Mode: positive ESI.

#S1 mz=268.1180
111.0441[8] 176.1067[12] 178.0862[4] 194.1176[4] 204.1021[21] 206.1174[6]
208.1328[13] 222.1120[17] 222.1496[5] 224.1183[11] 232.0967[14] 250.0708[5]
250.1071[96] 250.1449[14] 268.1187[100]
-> C13H18NO5+; most likely C13H17NO5 as [M+H]+. No structure assigned. (p = 0.95). RT 1.8 min.
Annotated peaks: 111.0441: C6H7O2+; 176.1067: C11H14NO+; 178.0862: C10H12NO2+; 194.1176: C11H16NO2+; 204.1021: C12H14NO2+; 206.1174: C12H16NO2+; 222.1120: C12H16NO3+; 232.0967: C13H14NO3+; 250.1071: C13H16NO4+; 268.1187: precursor

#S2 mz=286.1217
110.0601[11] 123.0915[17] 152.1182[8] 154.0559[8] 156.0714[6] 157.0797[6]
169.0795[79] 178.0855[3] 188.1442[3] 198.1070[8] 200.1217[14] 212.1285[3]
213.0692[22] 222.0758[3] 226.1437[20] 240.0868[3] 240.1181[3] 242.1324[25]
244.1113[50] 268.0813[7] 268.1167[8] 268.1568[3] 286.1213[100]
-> C12H20N3O3S+; most likely C12H19N3O3S as [M+H]+. No structure assigned. (p = 0.80). RT 1.6 min.
Chance of each structure for C12H19N3O3S [M+H]+: CSc1c(CC(C(=O)[O-])N(C)C(C)=O)[n+](C)cn1C (in silico), p=0.20; none of these, p=0.80
Annotated peaks: 110.0601: C6H8NO+; 123.0915: C7H11N2+; 152.1182: C8H14N3+; 154.0559: C7H10N2S+•; 157.0797: C7H13N2S+; 169.0795: C8H13N2S+; 200.1217: C9H18N3S+; 213.0692: C9H13N2O2S+; 226.1437: C12H20NO3+; 242.1324: C11H20N3OS+; 244.1113: C10H18N3O2S+; 286.1213: precursor

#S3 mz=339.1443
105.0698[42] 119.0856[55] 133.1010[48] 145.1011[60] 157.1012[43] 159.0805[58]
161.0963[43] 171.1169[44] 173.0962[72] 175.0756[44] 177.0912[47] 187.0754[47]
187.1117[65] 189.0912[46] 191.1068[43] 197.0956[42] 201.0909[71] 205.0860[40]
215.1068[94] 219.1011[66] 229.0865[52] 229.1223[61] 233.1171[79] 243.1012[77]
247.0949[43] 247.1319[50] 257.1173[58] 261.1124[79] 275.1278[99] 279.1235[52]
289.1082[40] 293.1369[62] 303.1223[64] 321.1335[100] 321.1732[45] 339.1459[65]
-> Not annotated. RT 5.1 min.

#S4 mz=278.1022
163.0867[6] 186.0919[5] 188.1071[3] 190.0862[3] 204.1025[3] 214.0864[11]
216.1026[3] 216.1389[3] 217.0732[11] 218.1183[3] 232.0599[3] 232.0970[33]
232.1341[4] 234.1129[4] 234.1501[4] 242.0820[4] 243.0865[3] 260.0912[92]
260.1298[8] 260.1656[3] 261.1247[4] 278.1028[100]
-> Ion formula C14H16NO5+; adduct and structure open. (p = 0.99). RT 2.2 min.
Annotated peaks: 186.0919: C12H12NO+; 214.0864: C13H12NO2+; 217.0732: C12H11NO3+•; 232.0970: C13H14NO3+; 242.0820: C14H12NO3+; 260.0912: C14H14NO4+; 278.1028: precursor

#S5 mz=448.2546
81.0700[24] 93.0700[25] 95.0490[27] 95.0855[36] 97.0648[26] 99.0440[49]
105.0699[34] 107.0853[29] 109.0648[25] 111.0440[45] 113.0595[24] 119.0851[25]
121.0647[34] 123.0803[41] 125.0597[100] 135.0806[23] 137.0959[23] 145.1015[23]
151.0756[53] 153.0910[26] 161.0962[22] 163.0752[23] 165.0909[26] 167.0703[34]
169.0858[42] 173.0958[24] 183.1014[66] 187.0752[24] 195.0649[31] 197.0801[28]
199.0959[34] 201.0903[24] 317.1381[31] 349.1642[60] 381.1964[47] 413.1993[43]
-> C21H38NO9+; most likely C21H34O9 as [M+NH4]+. No structure assigned. (p = 0.95). RT 7.4 min.
Annotated peaks: 81.0700: C6H9+; 93.0700: C7H9+; 95.0490: C6H7O+; 95.0855: C7H11+; 97.0648: C6H9O+; 99.0440: C5H7O2+; 105.0699: C8H9+; 107.0853: C8H11+; 109.0648: C7H9O+; 111.0440: C6H7O2+; 113.0595: C6H9O2+; 119.0851: C9H11+; 121.0647: C8H9O+; 123.0803: C8H11O+; 125.0597: C7H9O2+; 135.0806: C9H11O+; 137.0959: C9H13O+; 145.1015: C11H13+; 151.0756: C9H11O2+; 153.0910: C9H13O2+; 161.0962: C11H13O+; 163.0752: C10H11O2+; 165.0909: C10H13O2+; 167.0703: C9H11O3+; 169.0858: C9H13O3+; 173.0958: C12H13O+; 183.1014: C10H15O3+; 187.0752: C12H11O2+; 195.0649: C10H11O4+; 197.0801: C10H13O4+; 199.0959: C10H15O4+; 201.0903: C13H13O2+; 317.1381: C18H21O5+; 349.1642: C19H25O6+

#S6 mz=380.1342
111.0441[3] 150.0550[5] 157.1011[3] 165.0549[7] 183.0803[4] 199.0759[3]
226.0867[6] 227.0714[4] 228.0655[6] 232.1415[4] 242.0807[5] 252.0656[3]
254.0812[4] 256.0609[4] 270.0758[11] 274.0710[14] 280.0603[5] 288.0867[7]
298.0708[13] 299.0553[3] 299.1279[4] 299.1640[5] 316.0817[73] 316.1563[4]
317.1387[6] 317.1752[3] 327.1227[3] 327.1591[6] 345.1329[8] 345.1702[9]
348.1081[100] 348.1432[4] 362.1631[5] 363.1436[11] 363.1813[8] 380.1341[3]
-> C18H22NO8+; most likely C18H21NO8 as [M+H]+. No structure assigned. (p = 0.97). RT 5.9 min.
Annotated peaks: 150.0550: C8H8NO2+; 165.0549: C9H9O3+; 183.0803: C13H11O+; 226.0867: C14H12NO2+; 228.0655: C13H10NO3+; 242.0807: C14H12NO3+; 270.0758: C15H12NO4+; 274.0710: C14H12NO5+; 280.0603: C16H10NO4+; 288.0867: C15H14NO5+; 298.0708: C16H12NO5+; 316.0817: C16H14NO6+; 348.1081: C17H18NO7+; 380.1341: precursor

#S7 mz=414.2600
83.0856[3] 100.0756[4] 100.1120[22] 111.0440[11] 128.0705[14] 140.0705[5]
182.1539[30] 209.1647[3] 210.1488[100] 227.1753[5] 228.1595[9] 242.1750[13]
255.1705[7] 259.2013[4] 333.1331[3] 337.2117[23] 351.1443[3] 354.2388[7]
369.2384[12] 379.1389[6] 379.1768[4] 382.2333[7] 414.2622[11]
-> C20H36N3O6+; most likely C20H35N3O6 as [M+H]+. No structure assigned. (p = 0.91). RT 5.4 min.
Annotated peaks: 100.1120: C6H14N+; 111.0440: C6H7O2+; 128.0705: C6H10NO2+; 140.0705: C7H10NO2+; 182.1539: C11H20NO+; 210.1488: C12H20NO2+; 227.1753: C12H23N2O2+; 228.1595: C12H22NO3+; 242.1750: C13H24NO3+; 255.1705: C13H23N2O3+; 337.2117: C18H29N2O4+; 354.2388: C18H32N3O4+; 369.2384: C19H33N2O5+; 382.2333: C19H32N3O5+; 414.2622: precursor

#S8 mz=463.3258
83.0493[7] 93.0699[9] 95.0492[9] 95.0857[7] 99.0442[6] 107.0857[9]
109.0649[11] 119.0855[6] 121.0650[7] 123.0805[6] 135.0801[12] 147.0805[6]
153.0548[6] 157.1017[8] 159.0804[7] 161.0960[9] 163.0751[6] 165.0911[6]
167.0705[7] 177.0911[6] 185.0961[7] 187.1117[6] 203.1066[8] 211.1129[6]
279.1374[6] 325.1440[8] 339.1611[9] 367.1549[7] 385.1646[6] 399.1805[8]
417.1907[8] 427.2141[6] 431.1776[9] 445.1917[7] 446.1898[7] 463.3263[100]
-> C23H44N4NaO4+; most likely C23H44N4O4 as [M+Na]+. No structure assigned. Another ion of the same compound would help confirm this. (p = 0.92). RT 5.9 min.
Annotated peaks: 83.0493: C5H7O+; 93.0699: C7H9+; 95.0492: C6H7O+; 95.0857: C7H11+; 99.0442: C5H7O2+; 107.0857: C8H11+; 109.0649: C7H9O+; 119.0855: C9H11+; 121.0650: C8H9O+; 123.0805: C8H11O+; 135.0801: C9H11O+; 147.0805: C10H11O+; 153.0548: C8H9O3+; 157.1017: C12H13+; 159.0804: C11H11O+; 161.0960: C11H13O+; 163.0751: C10H11O2+; 165.0911: C10H13O2+; 167.0705: C9H11O3+; 177.0911: C11H13O2+; 185.0961: C13H13O+; 187.1117: C13H15O+; 203.1066: C13H15O2+; 463.3263: precursor

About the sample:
Source given for the study: environmental samples
Instrument: Q Exactive
Preparation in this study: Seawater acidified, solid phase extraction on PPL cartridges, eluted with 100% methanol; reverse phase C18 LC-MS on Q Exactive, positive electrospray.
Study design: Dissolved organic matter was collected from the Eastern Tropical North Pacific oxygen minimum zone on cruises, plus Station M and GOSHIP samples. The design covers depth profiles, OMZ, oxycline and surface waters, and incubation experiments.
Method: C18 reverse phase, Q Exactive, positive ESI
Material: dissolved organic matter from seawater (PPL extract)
Extract: solid phase extraction (PPL), methanol
Project: Lab ETNP 2017 and 2018
